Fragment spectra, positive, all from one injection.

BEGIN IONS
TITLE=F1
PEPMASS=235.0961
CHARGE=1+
57.0700 10 C4H9+
105.0698 2
119.0851 2
129.0695 2
131.0853 2
135.0802 2
151.0387 3
157.0647 2
157.1008 2
158.0722 2
161.0594 3
161.0956 13 C11H13O+ (loss of C2H2O3)
163.1478 2
174.0671 8 C11H10O2+•
175.0749 23 C11H11O2+ (loss of C2H4O2)
175.1105 2
179.1061 13 C11H15O2+ (loss of C2O2)
185.0592 12 C12H9O2+ (loss of CH6O2)
189.0905 26 C12H13O2+ (loss of CH2O2)
191.0698 62 C11H11O3+ (loss of C2H4O)
192.0733 4
193.0489 2
195.0647 4 C10H11O4+ (loss of C3H4)
207.0650 3 C11H11O4+ (loss of C2H4)
217.0497 2
217.0853 64 C13H13O3+ (loss of H2O)
218.0886 4
235.0958 100 C13H15O4+ precursor
END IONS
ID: Ion C13H15O4+, likely [M+H]+ of C13H14O4; structure open. (p = 0.84). Observed at 498 s.

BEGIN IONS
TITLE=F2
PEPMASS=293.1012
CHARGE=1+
69.0334 2 C4H5O+
81.0697 1
169.0640 1
191.1059 2
197.0592 3
198.0670 3
201.0904 6
203.1059 2 C13H15O2+ (loss of C2H2O4)
211.0750 3
213.0905 5 C14H13O2+ (loss of CH4O4)
214.0619 1
215.0698 2
219.0653 1
219.1005 1 C13H15O3+ (loss of C2H2O3)
225.0536 2
229.0853 22 C14H13O3+ (loss of CH2O2 + H2O)
230.0883 2
231.1009 5 C14H15O3+ (loss of CH2O3)
239.0696 6 C15H11O3+ (loss of 3 H2O)
242.0564 2
243.0645 2
247.0959 3 C14H15O4+ (loss of CH2O2)
257.0802 100 C15H13O4+ (loss of 2 H2O)
258.0836 8
275.0907 36 C15H15O5+ (loss of H2O)
275.1999 1
276.0940 3
293.1018 5 C15H17O6+ precursor
END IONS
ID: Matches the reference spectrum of Altenuene. Formula C15H16O6, ion [M+H]+, structure C1(O)CC2(C)OC(=O)c3c(O)cc(OC)cc3C2=CC1O. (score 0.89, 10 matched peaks). Observed at 495 s.

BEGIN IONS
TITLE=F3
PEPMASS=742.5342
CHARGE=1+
55.0544 6 C4H7+
57.0700 4 C4H9+
67.0542 19 C5H7+
69.0698 15 C5H9+
79.0540 5 C6H7+
81.0697 27 C6H9+
83.0853 13 C6H11+
93.0697 8 C7H9+
95.0853 26 C7H11+
97.1010 9 C7H13+
107.0853 6 C8H11+
109.1009 13 C8H13+
111.1165 4
121.1009 10 C9H13+
123.1164 7 C9H15+
135.1165 7 C10H15+
149.1321 4
265.2519 4
306.2783 100 C20H36NO+
307.2816 32
308.2936 51 C20H38NO+
309.2969 7
337.2726 12 C21H37O3+
338.2759 5
339.2880 17 C21H39O3+
600.5059 5
601.5170 43 C39H69O4+
602.5204 12
END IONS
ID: phosphatidylethanolamine; PE 36:3; C41H76NO8P; [M+H]+. Sum composition; the individual chains are not resolved. Observed at 492 s.

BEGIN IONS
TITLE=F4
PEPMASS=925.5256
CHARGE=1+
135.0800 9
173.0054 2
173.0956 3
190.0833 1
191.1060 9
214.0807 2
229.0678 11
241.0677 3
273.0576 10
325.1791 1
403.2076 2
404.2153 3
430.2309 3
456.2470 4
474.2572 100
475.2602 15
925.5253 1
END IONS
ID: Unassigned. Observed at 493 s.

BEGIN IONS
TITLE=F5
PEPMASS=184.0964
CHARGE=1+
55.0544 3 C4H7+
67.0541 3 C5H7+
72.0806 3 C4H10N+
81.0697 4 C6H9+
83.0489 4 C5H7O+
93.0697 5 C7H9+ (loss of C2H5NO3)
95.0488 3 C6H7O+ (loss of C3H7NO2)
95.0853 3 C7H11+ (loss of C2H3NO3)
97.0646 6 C6H9O+ (loss of C3H5NO2)
111.0438 5 C6H7O2+ (loss of C3H7NO)
111.0801 3 C7H11O+ (loss of C2H3NO2)
119.0853 2
121.0644 6 C8H9O+ (loss of CH5NO2)
121.1010 2
123.0437 8 C7H7O2+ (loss of C2H7NO)
123.0800 3 C8H11O+ (loss of CH3NO2)
124.0754 3 C7H10NO+ (loss of C2H4O2)
125.0594 34 C7H9O2+ (loss of C2H5NO)
139.0750 43 C8H11O2+ (loss of CH3NO)
140.0787 2
141.9829 4
142.0494 5 C6H8NO3+ (loss of C3H6)
142.0859 5 C7H12NO2+ (loss of C2H2O)
157.0855 6 C8H13O3+ (loss of HCN)
165.0906 5
166.0854 11 C9H12NO2+ (loss of H2O)
167.0698 26 C9H11O3+ (loss of NH3)
184.0959 100 C9H14NO3+ precursor
END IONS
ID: Ion C9H14NO3+, likely [M+H]+ of C9H13NO3; structure open. (p = 0.90). Observed at 497 s.
Chance of each structure for C9H13NO3 [M+H]+: 0.15 3-Aipta, CC(=O)C1=C(O)C(C(C)C)NC1=O | 0.85 none of these

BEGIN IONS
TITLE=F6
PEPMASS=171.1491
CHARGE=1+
55.0544 4 C4H7+
57.0700 3 C4H9+
67.0542 2
69.0698 3 C5H9+
72.0442 37 C3H6NO+ (loss of C6H13N)
72.0806 2
81.0696 3 C6H9+ (loss of C3H10N2O)
83.0853 10 C6H11+ (loss of C3H8N2O)
84.0442 5 C4H6NO+ (loss of C5H13N)
86.0961 2
89.0707 66 C3H9N2O+ (loss of C6H10)
93.0695 2
97.0645 2
100.1119 7 C6H14N+ (loss of C3H5NO)
102.0184 2
107.0852 3 C8H11+ (loss of CH8N2O)
109.1007 4 C8H13+ (loss of CH6N2O)
111.0437 5
111.0804 3 C7H11O+ (loss of C2H8N2)
114.0546 2
125.0594 4
125.0959 2
130.0495 8
139.0739 2
143.0851 2
153.0541 2
153.0905 3
171.1487 100 C9H19N2O+ precursor
END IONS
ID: Ion C9H19N2O+, likely [M+H]+ of C9H18N2O; structure open. (p = 0.94). Observed at 498 s.
Chance of each structure for C9H18N2O [M+H]+: 0.14 3-Cyclohexyl-1,1-dimethylurea, CN(C)C(=O)NC1CCCCC1 | 0.86 none of these

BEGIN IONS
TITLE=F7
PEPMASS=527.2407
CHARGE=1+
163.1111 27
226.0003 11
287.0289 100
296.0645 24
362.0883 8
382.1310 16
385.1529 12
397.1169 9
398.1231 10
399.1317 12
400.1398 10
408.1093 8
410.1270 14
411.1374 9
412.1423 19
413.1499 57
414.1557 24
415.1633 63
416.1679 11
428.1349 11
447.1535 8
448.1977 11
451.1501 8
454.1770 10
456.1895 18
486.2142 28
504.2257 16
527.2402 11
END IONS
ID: Not annotated. Observed at 493 s.

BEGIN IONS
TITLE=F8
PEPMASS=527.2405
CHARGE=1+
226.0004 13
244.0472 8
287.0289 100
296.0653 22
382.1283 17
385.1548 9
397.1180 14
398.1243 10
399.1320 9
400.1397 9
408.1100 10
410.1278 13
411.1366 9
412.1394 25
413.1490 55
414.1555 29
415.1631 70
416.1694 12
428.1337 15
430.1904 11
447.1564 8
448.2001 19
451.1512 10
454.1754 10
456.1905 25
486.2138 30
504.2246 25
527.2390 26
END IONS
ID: No annotation. Observed at 504 s.

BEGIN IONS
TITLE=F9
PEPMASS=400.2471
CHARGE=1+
81.0697 17 C6H9+
84.0442 14 C4H6NO+
95.0853 24 C7H11+
105.0696 25 C8H9+
107.0853 28 C8H11+
109.1009 19 C8H13+
119.0852 22 C9H11+
121.1008 16 C9H13+
145.1008 37 C11H13+
147.1165 18 C11H15+
149.1321 20 C11H17+
156.1015 54 C8H14NO2+
159.1163 18 C12H15+
163.1476 16 C12H19+
168.1014 25 C9H14NO2+
178.0858 15 C10H12NO2+
182.1170 23 C10H16NO2+
187.1477 22 C14H19+
189.1633 14 C14H21+
196.0963 36 C10H14NO3+
197.0807 15 C10H13O4+
200.0912 88 C9H14NO4+
201.0947 16
201.1632 100 C15H21+
203.1789 22 C15H23+
219.2102 17 C16H27+
382.2731 67
400.2441 19 C24H34NO4+ precursor
END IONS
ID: Ion C24H34NO4+, likely [M+H]+ of C24H33NO4; structure open. (p = 0.98). Observed at 496 s.
Chance of each structure for C24H33NO4 [M+H]+: 0.17 CC=CC=CC1C=CC2CC(C)CCC2C1(C)C(=O)C1C(=O)NC(C(C)O)C1=O | 0.07 CC=CC=CC1C=CC2CC(C)CCC2C1(C)C(=O)C1=C(O)C(CO)N(C)C1=O (in silico) | 0.76 none of these

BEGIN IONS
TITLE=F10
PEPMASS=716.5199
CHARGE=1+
55.0544 3
57.0700 13 C4H9+
67.0542 13 C5H7+
69.0698 7 C5H9+
71.0854 11 C5H11+
79.0539 2
81.0697 18 C6H9+
83.0853 8 C6H11+
85.1010 8 C6H13+
93.0697 3
95.0853 20 C7H11+
97.1009 5 C7H13+
107.0853 3
109.1010 10 C8H13+
121.1010 3
123.1165 6 C9H15+
133.1008 2
137.1321 3
184.0729 7 C5H15NO4P+
239.2361 3
263.2361 2
282.2784 14 C18H36NO+
306.2782 100 C20H36NO+
307.2817 13
313.2727 16 C19H37O3+
337.2735 3
575.5015 46 C37H67O4+
576.5048 11
END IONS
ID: Composition C39H75NO8P+; not identified further. Class: Glycerophospholipids. (p = 0.96). Observed at 492 s.

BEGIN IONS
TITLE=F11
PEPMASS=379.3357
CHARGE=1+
57.0700 24 C4H9+
69.0698 100 C5H9+
81.0697 15 C6H9+
83.0853 28 C6H11+
91.0540 21 C7H7+
93.0697 8 C7H9+
95.0853 13 C7H11+
107.0854 9 C8H11+
109.1008 10 C8H13+
121.1009 7 C9H13+
123.1167 8 C9H15+
125.1320 15 C9H17+
132.0804 39
133.1005 8 C10H13+
143.0849 7 C11H11+
145.1007 19 C11H13+
147.1161 7 C11H15+
157.1006 6 C12H13+
159.1163 18 C12H15+
168.1014 22
173.1319 6 C13H17+
199.1472 8 C15H19+
213.1628 14 C16H21+
225.1629 8 C17H21+
253.1942 11 C19H25+
309.2555 6
323.1161 6
379.3345 26 C28H43+ precursor
END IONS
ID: Composition C28H43+; not identified further. Class: Steroids and steroid derivatives. (p = 1.00). Observed at 497 s.
Chance of each structure: 0.26 Ergosterol, CC(C)C(C)C=CC(C)C1CCC2C3=CC=C4CC(O)CCC4(C)C3CCC21C as [M+H-H2O]+ | 0.08 CC(C)C(C)C=CC(C)C1CCC2C3C(O)C=C4CC(O)CCC4(C)C3CCC12C as [M+H-2H2O]+ | 0.04 CC1=C(C=CC2=CCCC3(C)C2CCC3C(C)C=CC(C)C(C)C)CC(O)CC1 as [M+H-H2O]+ | 0.03 ergosta-7,22-diene-3beta,6beta-diol, CC(C)C(C)C=CC(C)C1CCC2C3=CC(O)C4CC(O)CCC4(C)C3CCC21C as [M+H-2H2O]+ | 0.59 none of these

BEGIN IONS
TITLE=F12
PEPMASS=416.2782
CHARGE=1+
58.0652 5
105.0696 6 C8H9+
119.0853 7 C9H11+
147.1164 6 C11H15+
156.1015 27 C8H14NO2+
161.1321 12 C12H17+
163.1476 8 C12H19+
168.1014 24 C9H14NO2+
170.1172 7 C9H16NO2+
182.0806 6 C9H12NO3+
182.1171 10 C10H16NO2+
200.0913 85 C9H14NO4+
201.0948 5
213.1633 6 C16H21+
214.1069 17 C10H16NO4+
217.1945 4 C16H25+
225.1632 5 C17H21+
243.1736 4 C17H23O+
261.1842 5 C17H25O2+
302.2103 8 C19H28NO2+
326.2105 13 C21H28NO2+ (loss of C4H10O2)
344.2209 13 C21H30NO3+ (loss of C4H8O)
370.2736 5 C24H36NO2+ (loss of CH2O2)
374.2680 6 C23H36NO3+ (loss of C2H2O)
380.2574 19 C25H34NO2+ (loss of 2 H2O)
398.2677 100 C25H36NO3+ (loss of H2O)
399.2709 16
416.2780 11 C25H38NO4+ precursor
END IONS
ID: Level 3: related to the [M+H]+ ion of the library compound, CCC(C)c1c(O)c(C(=O)C2C3C(C)CC(C)CC3C=CC2C2(C)OC2C)c(O)n1C, with -CH2 (-14.0157 Da). Ion C25H38NO4+, neutral C25H37NO4. Suggests one CH2 fewer (demethylated form or lower homolog). The formula is firmer than the structure. Observed at 496 s.

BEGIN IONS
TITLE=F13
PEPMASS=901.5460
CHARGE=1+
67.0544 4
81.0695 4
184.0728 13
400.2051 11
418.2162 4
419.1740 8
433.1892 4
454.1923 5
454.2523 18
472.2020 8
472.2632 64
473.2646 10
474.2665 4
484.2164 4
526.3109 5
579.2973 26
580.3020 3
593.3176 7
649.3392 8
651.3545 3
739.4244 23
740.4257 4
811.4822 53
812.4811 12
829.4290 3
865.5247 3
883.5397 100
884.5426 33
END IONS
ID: No annotation. Observed at 501 s.

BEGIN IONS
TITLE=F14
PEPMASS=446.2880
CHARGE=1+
91.0539 11 C7H7+
95.0853 8 C7H11+
105.0697 27 C8H9+
119.0852 16 C9H11+
124.0390 9 C6H6NO2+
138.0182 16 C6H4NO3+
161.1320 92 C12H17+
162.1356 8
168.1014 52 C9H14NO2+
170.1171 17 C9H16NO2+
180.1012 19 C10H14NO2+
182.1167 11 C10H16NO2+
189.1271 17 C13H17O+
194.0805 10 C10H12NO3+
194.1170 23 C11H16NO2+
196.0964 15 C10H14NO3+
212.0914 20 C10H14NO4+
214.1068 100 C10H16NO4+
215.1104 13
215.1787 11 C16H23+
233.1895 10 C16H25O+
261.1843 27 C17H25O2+
356.2205 15 C22H30NO3+ (loss of C4H10O2)
392.2568 12 C26H34NO2+ (loss of 3 H2O)
410.2676 38 C26H36NO3+ (loss of 2 H2O)
427.3082 8
428.2778 60 C26H38NO4+ (loss of H2O)
429.2813 11
END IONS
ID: Ion C26H40NO5+, likely [M+H]+ of C26H39NO5; structure open. (p = 0.95). Observed at 505 s.

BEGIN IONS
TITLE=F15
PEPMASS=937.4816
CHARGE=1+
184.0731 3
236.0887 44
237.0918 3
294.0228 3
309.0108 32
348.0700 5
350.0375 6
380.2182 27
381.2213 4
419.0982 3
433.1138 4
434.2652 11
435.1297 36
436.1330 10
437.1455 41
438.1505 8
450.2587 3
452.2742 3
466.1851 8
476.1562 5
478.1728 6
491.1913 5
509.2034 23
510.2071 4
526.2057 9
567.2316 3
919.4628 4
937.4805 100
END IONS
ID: Unknown. Observed at 505 s.

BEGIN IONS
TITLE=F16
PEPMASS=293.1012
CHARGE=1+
69.0334 3 C4H5O+
81.0695 1
169.0640 2 C12H9O+
187.0753 1
191.1064 2 C12H15O2+
197.0593 3 C13H9O2+ (loss of C2H8O4)
198.0671 3
201.0905 8 C13H13O2+ (loss of C2H4O4)
203.1060 3 C13H15O2+ (loss of C2H2O4)
211.0748 4 C14H11O2+ (loss of CH6O4)
213.0903 6 C14H13O2+ (loss of CH4O4)
215.0696 2 C13H11O3+ (loss of C2H6O3)
219.0657 1
219.1007 2
225.0536 2 C14H9O3+ (loss of CH8O3)
229.0853 25 C14H13O3+ (loss of CH2O2 + H2O)
230.0890 2
231.1010 5 C14H15O3+ (loss of CH2O3)
239.0694 7 C15H11O3+ (loss of 3 H2O)
242.0564 2
243.0646 3
247.0958 3
257.0801 100 C15H13O4+ (loss of 2 H2O)
258.0835 8
275.0907 30 C15H15O5+ (loss of H2O)
275.1998 1
276.0931 3
293.1012 3 C15H17O6+ precursor
END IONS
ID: C15H16O6, seen as [M+H]+. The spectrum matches Altenuene, COc1cc(O)c2c(c1)C1=CC(O)C(O)CC1(C)OC2=O (MSI level 2). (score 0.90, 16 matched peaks). Observed at 506 s.

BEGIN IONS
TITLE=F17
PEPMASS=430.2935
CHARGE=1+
105.0696 4 C8H9+
119.0853 4 C9H11+
161.1320 9 C12H17+
163.1477 6 C12H19+
170.1171 30 C9H16NO2+ (*c1c(O)c(C(C)CC)n(C)c1O)
171.1172 3 C13H15+
182.1171 26 C10H16NO2+
196.0962 8 C10H14NO3+ (*C(=O)c1c(O)c(C(C)CC)n(C)c1O)
196.1327 6 C11H18NO2+
213.1631 6 C16H21+
214.1068 100 C10H16NO4+
215.1103 6
217.1945 4 C16H25+
224.1638 3 C13H22NO2+
225.1631 5 C17H21+
231.1736 4 C16H23O+
243.1737 4 C17H23O+
261.1845 4 C17H25O2+ (*C(=O)C1C2C(C)CC(C)CC2C=CC1C1(C)OC1C)
316.2261 7 C20H30NO2+
340.2258 10 C22H30NO2+ (loss of C4H10O2)
355.2128 4
358.2365 12 C22H32NO3+ (*C1C=CC2CC(C)CC(C)C2C1C(=O)c1c(O)c(C(C)CC)n(C)c1O)
384.2889 5 C25H38NO2+ (loss of CH2O2)
388.2838 6 C24H38NO3+ (loss of C2H2O)
394.2728 18 C26H36NO2+ (loss of 2 H2O)
412.2832 82 C26H38NO3+ (loss of H2O)
413.2867 14
430.2936 11 C26H40NO4+ precursor
END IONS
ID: [M+H]+ of C26H39NO4; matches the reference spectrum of CCC(C)c1c(O)c(C(=O)C2C3C(C)CC(C)CC3C=CC2C2(C)OC2C)c(O)n1C. Observed at 500 s.

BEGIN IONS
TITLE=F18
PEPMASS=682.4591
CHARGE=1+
98.0961 1 C6H12N+
100.1118 48 C6H14N+
101.1151 2
182.1535 2 C11H20NO+
200.1640 22 C11H22NO2+
201.1674 1
210.1482 100 C12H20NO2+
211.1517 7
228.1588 47 C12H22NO3+
229.1619 3
328.2108 15 C17H30NO5+
329.2144 1
428.2625 2 C22H38NO7+
455.3100 4 C24H43N2O6+
555.3617 6 C29H51N2O8+
556.3640 1
END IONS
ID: C36H63N3O9, seen as [M+H]+. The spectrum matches Enniatin A, CCC(C)C1C(=O)OC(C(C)C)C(=O)N(C)C(C(C)CC)C(=O)OC(C(C)C)C(=O)N(C)C(C(C)CC)C(=O)OC(C(C)C)C(=O)N1C (MSI level 2). A positional isomer or stereoisomer could give the same spectrum. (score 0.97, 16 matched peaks). Observed at 494 s.

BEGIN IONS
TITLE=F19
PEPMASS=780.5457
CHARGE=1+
57.0700 6 C4H9+
67.0542 8 C5H7+
69.0698 5 C5H9+
71.0854 6 C5H11+
81.0697 10 C6H9+
83.0853 5 C6H11+
85.1011 4
86.0962 49 C5H12N+
87.0438 4 C4H7O2+
89.0594 8
95.0853 11 C7H11+
97.1009 3
99.0437 4 C5H7O2+
109.1009 6 C8H13+
124.9998 4
133.0858 4
146.9813 100 C2H5NaO4P+
184.0729 85
185.0767 3
188.0082 4 C4H8NNaO4P+
309.2778 77 C20H37O2+
310.2809 9
575.5013 11
597.4831 32
598.4867 8
721.4739 18 C39H71NaO8P+ (loss of C3H9N)
722.4764 4
780.5485 20 C42H80NNaO8P+ precursor
END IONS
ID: Tentative composition C42H80NNaO8P+. Class: Glycerophospholipids. (p = 0.53). Observed at 500 s.

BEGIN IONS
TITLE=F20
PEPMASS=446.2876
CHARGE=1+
69.0698 8 C5H9+
95.0852 10 C7H11+
105.0697 13 C8H9+
119.0851 12 C9H11+
124.0393 9
138.0180 12
145.1006 8 C11H13+
147.1165 7 C11H15+
159.1165 7 C12H15+
161.1321 46 C12H17+
168.1015 16 C9H14NO2+
170.1173 21 C9H16NO2+
182.1170 13 C10H16NO2+
189.1273 11 C13H17O+
196.0962 8 C10H14NO3+
197.0806 12
212.0908 14 C10H14NO4+
214.1068 100 C10H16NO4+
215.1105 16
215.1787 11 C16H23+
261.1848 13 C17H25O2+
356.2202 12 C22H30NO3+ (loss of C4H10O2)
392.2577 9
410.2668 27 C26H36NO3+ (loss of 2 H2O)
427.3116 8
428.2772 43 C26H38NO4+ (loss of H2O)
429.2814 7
446.2898 12 C26H40NO5+ precursor
END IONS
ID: Level 3: related to the [M+H]+ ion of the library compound, CCC(C)c1c(O)c(C(=O)C2C3C(C)CC(C)CC3C=CC2C2(C)OC2C)c(O)n1C, with +O (+15.9949 Da). Formula C26H39NO5, [M+H]+. The link is tentative. Observed at 494 s.

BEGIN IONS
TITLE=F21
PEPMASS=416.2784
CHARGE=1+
58.0653 5
105.0696 5 C8H9+
119.0852 7 C9H11+
143.0852 4 C11H11+
145.1010 5 C11H13+
147.1165 5 C11H15+
156.1016 27 C8H14NO2+
161.1321 12 C12H17+
163.1476 9 C12H19+
168.1014 26 C9H14NO2+
170.1171 7 C9H16NO2+
182.1170 9 C10H16NO2+
200.0913 79 C9H14NO4+
201.0948 4
213.1631 7 C16H21+
214.1069 16 C10H16NO4+
217.1945 5 C16H25+
225.1631 5 C17H21+
261.1843 6 C17H25O2+
302.2101 7 C19H28NO2+
326.2105 13 C21H28NO2+ (loss of C4H10O2)
344.2210 14 C21H30NO3+ (loss of C4H8O)
370.2726 5 C24H36NO2+ (loss of CH2O2)
374.2678 7 C23H36NO3+ (loss of C2H2O)
380.2573 20 C25H34NO2+ (loss of 2 H2O)
398.2677 100 C25H36NO3+ (loss of H2O)
399.2710 17
416.2780 13 C25H38NO4+ precursor
END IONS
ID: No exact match. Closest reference: a known compound, CCC(C)c1c(O)c(C(=O)C2C3C(C)CC(C)CC3C=CC2C2(C)OC2C)c(O)n1C ([M+H]+ 430.2952), shifted by -14.0157 (-CH2). So [M+H]+ of C25H37NO4. Likely change: one CH2 fewer (demethylated form or lower homolog). The scaffold is a hypothesis. Observed at 506 s.

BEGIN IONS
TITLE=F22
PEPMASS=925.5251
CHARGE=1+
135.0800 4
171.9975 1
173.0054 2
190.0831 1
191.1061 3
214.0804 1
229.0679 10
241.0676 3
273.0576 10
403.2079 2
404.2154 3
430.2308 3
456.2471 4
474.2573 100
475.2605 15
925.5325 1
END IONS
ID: Not annotated. Observed at 504 s.

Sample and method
Instrument: Q Exactive
Run type: medium control
Extract: ethyl acetate
Method: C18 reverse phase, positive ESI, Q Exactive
Material: fungal culture extract
Time: 3 weeks
Title: Chemical and Genetic Fungal Diversity
MassIVE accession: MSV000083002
